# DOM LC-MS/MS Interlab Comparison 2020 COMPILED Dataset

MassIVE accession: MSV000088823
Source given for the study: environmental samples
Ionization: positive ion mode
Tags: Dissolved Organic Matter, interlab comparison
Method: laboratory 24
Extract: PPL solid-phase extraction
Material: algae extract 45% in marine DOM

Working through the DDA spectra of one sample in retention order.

dict(id=1, precursor_mz=319.1499, charge="1+", rt_s=461, mz=[84.0445, 98.0601, 116.0707, 144.0657, 158.0813, 167.0814, 176.0919, 195.0764, 227.1024, 241.1183, 255.0978, 269.1134, 275.1387, 287.0668, 287.1235, 301.0831, 301.1394], I=[0.13, 0.35, 0.12, 0.32, 0.04, 0.03, 0.16, 0.07, 0.07, 0.22, 0.20, 0.15, 0.02, 0.02, 0.11, 0.02, 1.00], annotation=["C4H6NO+", "C5H8NO+", "C5H10NO2+", "C6H10NO3+ loss of C7H13NO4", "", "", "C7H14NO4+ loss of C6H9NO3", "", "C10H15N2O4+ loss of C3H8O3", "C11H17N2O4+ loss of C2H6O3", "C11H15N2O5+ loss of C2H8O2", "C12H17N2O5+ loss of CH6O2", "", "", "C12H19N2O6+ loss of CH4O", "", "C13H21N2O6+ loss of H2O"])
Interpretation: C13H23N2O7+; most likely C13H22N2O7 as [M+H]+. No structure assigned. Likely class: Carboxylic acids and derivatives. Confidence 0.99.
Possible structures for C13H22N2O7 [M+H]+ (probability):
COC(=O)CCC(N)C(=O)NC(CCC(=O)OC)C(=O)OC: 0.27
COC(=O)CCC(NC(=O)CCC(N)C(=O)OC)C(=O)OC: 0.06
other: 0.67

dict(id=2, precursor_mz=431.1415, charge="1+", rt_s=462, mz=[70.0652, 72.0809, 84.0446, 84.0809, 86.0966, 102.0551, 116.0708, 124.0759, 126.0374, 129.1023, 139.0870, 152.0707, 154.0322, 199.0531, 215.1033, 218.8422, 231.0802, 233.0952, 250.1186, 264.1346, 296.1067, 330.1475, 334.0892, 361.0262, 386.1202, 399.1163, 414.1153, 431.1434], I=[0.40, 0.07, 0.04, 0.05, 0.10, 0.04, 0.07, 0.07, 0.18, 0.06, 0.07, 0.04, 0.06, 0.12, 0.06, 0.05, 0.07, 0.21, 0.07, 0.09, 0.19, 0.11, 0.16, 0.04, 0.50, 0.05, 0.24, 1.00], annotation=["C4H8N+", "C4H10N+", "C4H6NO+", "C5H10N+", "C5H12N+", "C4H8NO2+", "C5H10NO2+", "C7H10NO+", "C6H8NS+", "C6H13N2O+", "C7H11N2O+", "C8H10NO2+", "C7H8NOS+", "C8H11N2O2S+", "C9H15N2O4+", "", "", "C9H17N2O3S+ loss of C8H10N2O2S", "C12H16N3O3+ loss of C5H11NO2S2", "C13H18N3O3+ loss of C4H9NO2S2", "C13H18N3O3S+ loss of C4H9NO2S", "", "C12H20N3O4S2+ loss of C5H7NO", "", "C16H24N3O4S2+ loss of CH3NO", "C16H23N4O4S2+ loss of CH4O", "C17H24N3O5S2+ loss of NH3", "C17H27N4O5S2+ (precursor)"])
Interpretation: C17H27N4O5S2+; most likely C17H26N4O5S2 as [M+H]+. No structure assigned. Likely class: Carboxylic acids and derivatives. Confidence 0.95.

dict(id=3, precursor_mz=232.0968, charge="1+", rt_s=462, mz=[114.0915, 126.0550, 126.0914, 128.0706, 130.0652, 138.0551, 140.0706, 141.0546, 142.0651, 154.0863, 158.0601, 158.1176, 159.0680, 168.0659, 182.0811, 186.1276, 188.0706, 197.1176, 200.0919, 204.0655, 204.1018, 204.1384, 214.0502, 214.0866, 214.1075, 214.1225, 214.1437, 232.0969], I=[0.04, 0.04, 0.03, 0.03, 0.09, 0.07, 0.07, 0.04, 0.03, 0.06, 0.25, 0.05, 0.08, 0.05, 0.05, 0.05, 0.03, 0.04, 0.05, 0.03, 0.04, 0.04, 0.12, 0.03, 0.05, 0.04, 0.04, 1.00], annotation=["", "C6H8NO2+ loss of C7H6O", "", "C6H10NO2+ loss of C7H4O", "C9H8N+ loss of C4H6O3", "C7H8NO2+ loss of C6H6O", "C7H10NO2+ loss of C6H4O", "C7H9O3+ loss of C6H5N", "C10H8N+ loss of C3H6O3", "", "C10H8NO+ loss of C3H6O2", "", "C10H9NO+•", "C8H10NO3+ loss of C5H4", "C9H12NO3+ loss of C4H2", "", "C11H10NO2+ loss of C2H4O", "", "", "C11H10NO3+ loss of C2H4", "C12H14NO2+ loss of CO", "", "", "C13H12NO2+ loss of H2O", "", "", "", "C13H14NO3+ (precursor)"])
Interpretation: Composition C13H14NO3+; not identified further. Confidence 0.99.

dict(id=4, precursor_mz=315.1912, charge="1+", rt_s=466, mz=[86.0963, 135.0802, 139.0752, 151.0752, 161.0595, 163.0751, 176.1068, 178.1220, 182.0811, 191.0703, 194.1175, 200.1156, 204.1019, 205.0858, 222.1124, 226.1442, 233.0807, 236.1283, 251.0912, 254.1388, 279.0851, 279.1218, 283.1653, 287.1969, 297.0854, 297.1450, 297.1805, 315.1909], I=[0.01, 0.01, 0.01, 0.01, 0.01, 0.01, 0.01, 0.01, 0.01, 0.01, 0.03, 0.01, 0.01, 0.01, 0.04, 0.03, 0.01, 0.02, 0.01, 0.11, 0.01, 0.01, 0.05, 0.02, 0.03, 0.02, 0.06, 1.00], annotation=["C5H12N+", "C9H11O+ loss of C6H16N2O4", "C8H11O2+ loss of C7H16N2O3", "C9H11O2+ loss of C6H16N2O3", "C10H9O2+ loss of C5H18N2O3", "C10H11O2+ loss of C5H16N2O3", "", "C11H16NO+ loss of C4H11NO4", "C9H12NO3+ loss of C6H15NO2", "", "C11H16NO2+ loss of C4H11NO3", "", "C12H14NO2+ loss of C3H13NO3", "C12H13O3+ loss of C3H14N2O2", "C12H16NO3+ loss of C3H11NO2", "C12H20NO3+ loss of C3H7NO2", "", "C13H18NO3+ loss of C2H9NO2", "", "C13H20NO4+ loss of C2H7NO", "", "", "C14H23N2O4+ loss of CH4O", "C14H27N2O4+ loss of CO", "", "", "C15H25N2O4+ loss of H2O", "C15H27N2O5+ (precursor)"])
Interpretation: Formula C15H26N2O5 ([M+H]+), rings plus double bonds: 4. No structure assigned.

dict(id=5, precursor_mz=335.1446, charge="1+", rt_s=467, mz=[59.0494, 74.0601, 86.0602, 88.0393, 100.0757, 102.0550, 114.0552, 116.0707, 128.0706, 146.0812, 174.0762, 188.0918, 216.1444, 275.1039, 275.1393, 289.1201, 291.1339, 303.0976, 303.1340, 317.1154, 317.1501, 321.1082], I=[0.06, 0.02, 0.04, 0.03, 0.06, 0.29, 0.05, 0.02, 0.27, 0.23, 0.89, 1.00, 0.04, 0.03, 0.02, 0.04, 0.03, 0.05, 0.05, 0.11, 0.12, 0.03], annotation=["C3H7O+", "", "C4H8NO+", "", "C5H10NO+", "C4H8NO2+", "C5H8NO2+", "", "C6H10NO2+", "C6H12NO3+ loss of C7H11NO5", "C7H12NO4+ loss of C6H11NO4", "C8H14NO4+ loss of C5H9NO4", "", "", "", "", "", "", "", "", "", ""])
Interpretation: C13H23N2O8+; most likely C13H22N2O8 as [M+H]+. No structure assigned. Likely class: Carboxylic acids and derivatives. Confidence 0.97.
Possible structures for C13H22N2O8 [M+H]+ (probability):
COC(=O)CN(CCN(CC(=O)OC)CC(=O)OC)CC(=O)O: 0.31
other: 0.69

dict(id=6, precursor_mz=185.0807, charge="1+", rt_s=468, mz=[55.0546, 69.0700, 79.0543, 81.0700, 83.0856, 85.0285, 85.0649, 93.0700, 95.0856, 97.0649, 97.1013, 107.0492, 107.0856, 109.0649, 111.0442, 111.0805, 121.0649, 121.1012, 125.0598, 125.0962, 139.0755, 139.1119, 149.0599, 149.0962, 167.0704, 167.1068, 167.1432, 185.0807], I=[0.16, 0.28, 0.24, 0.15, 0.22, 0.27, 0.25, 0.27, 0.14, 0.25, 0.18, 0.35, 0.37, 0.25, 0.19, 0.22, 0.85, 0.28, 1.00, 0.24, 0.46, 0.27, 0.80, 0.26, 0.43, 0.54, 0.15, 0.45], annotation=["", "C5H9+ loss of C4H4O4", "C6H7+ loss of C3H6O4", "C6H9+ loss of C3H4O4", "C6H11+ loss of C3H2O4", "C4H5O2+ loss of C5H8O2", "", "C7H9+ loss of C2H4O4", "C7H11+ loss of C2H2O4", "C6H9O+ loss of C3H4O3", "C7H13+ loss of C2O4", "C7H7O+ loss of C2H6O3", "", "C7H9O+ loss of C2H4O3", "", "C7H11O+ loss of C2H2O3", "C8H9O+ loss of CH2O2 + H2O", "", "C7H9O2+ loss of C2H4O2", "", "C8H11O2+ loss of CH2O2", "", "C9H9O2+ loss of 2 H2O", "", "C9H11O3+ loss of H2O", "", "", "C9H13O4+ (precursor)"])
Interpretation: Level 3: related to the [M+H]+ ion of Hydroxyphenyllactic acid, O=C(O)C(O)Cc1ccc(O)cc1, with +H2 (+2.0157 Da). 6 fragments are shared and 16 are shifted. Formula C9H12O4, [M+H]+. Treat the relationship as a lead only.

dict(id=7, precursor_mz=458.1778, charge="1+", rt_s=472, mz=[70.0653, 84.0444, 111.0440, 119.0495, 136.0758, 137.0599, 143.0703, 147.0442, 152.0567, 179.0703, 190.0723, 196.0969, 201.1024, 202.0863, 217.1072, 218.0673, 234.1123, 235.1175, 236.0784, 246.0623, 261.1236, 262.1076, 263.0888, 289.1194, 440.1677, 440.2214, 441.1491], I=[0.02, 0.06, 0.03, 0.02, 0.26, 0.14, 0.04, 0.04, 0.52, 0.41, 0.04, 0.46, 0.05, 0.48, 0.02, 0.21, 0.09, 0.03, 0.04, 0.16, 0.16, 0.27, 1.00, 0.03, 0.43, 0.02, 0.04], annotation=["", "C4H6NO+", "", "", "C8H10NO+", "C8H9O2+", "", "C9H7O2+", "C5H6N5O+", "C10H11O3+", "", "C10H14NO3+", "C12H13N2O+", "C12H12NO2+", "", "C9H8N5O2+", "C13H16NO3+", "", "", "C10H8N5O3+", "C14H17N2O3+ loss of C6H7N5O3", "C14H16NO4+ loss of C6H8N6O2", "C10H11N6O3+ loss of C10H13NO3", "", "C20H22N7O5+ loss of H2O", "", ""])
Interpretation: C20H24N7O6+; most likely C20H23N7O6 as [M+H]+. No structure assigned. Likely class: Carboxylic acids and derivatives. Confidence 0.90.

dict(id=8, precursor_mz=293.1130, charge="1+", rt_s=473, mz=[70.0652, 85.0282, 130.0863, 136.0758, 146.0601, 147.0441, 180.1014, 215.0812, 215.1178, 231.1124, 233.0919, 233.1282, 243.1133, 247.0955, 247.1075, 247.1442, 248.0911, 249.1228, 249.1593, 261.0506, 261.0875, 261.1227, 265.1184, 275.1007, 275.1391, 276.0863, 276.1221, 293.1123], I=[0.17, 0.04, 1.00, 0.36, 0.15, 0.04, 0.04, 0.04, 0.05, 0.04, 0.08, 0.08, 0.06, 0.04, 0.11, 0.07, 0.05, 0.05, 0.05, 0.09, 0.09, 0.16, 0.04, 0.17, 0.57, 0.04, 0.08, 0.90], annotation=["C4H8N+", "C4H5O2+", "C6H12NO2+ loss of C8H5NO3", "C8H10NO+ loss of C6H7NO4", "C9H8NO+ loss of C5H9NO4", "C9H7O2+ loss of C5H10N2O3", "", "C12H11N2O2+ loss of C2H6O3", "C13H15N2O+ loss of CH2O4", "C13H15N2O2+ loss of CH2O3", "C12H13N2O3+ loss of C2H4O2", "", "", "", "C13H15N2O3+ loss of CH2O2", "", "C13H14NO4+ loss of CH3NO", "C13H17N2O3+ loss of CO2", "", "", "C13H13N2O4+ loss of CH4O", "", "C13H17N2O4+ loss of CO", "", "", "C14H14NO5+ loss of NH3", "", "C14H17N2O5+ (precursor)"])
Interpretation: Composition C14H17N2O5+; not identified further. Likely class: Carboxylic acids and derivatives. Confidence 0.99.
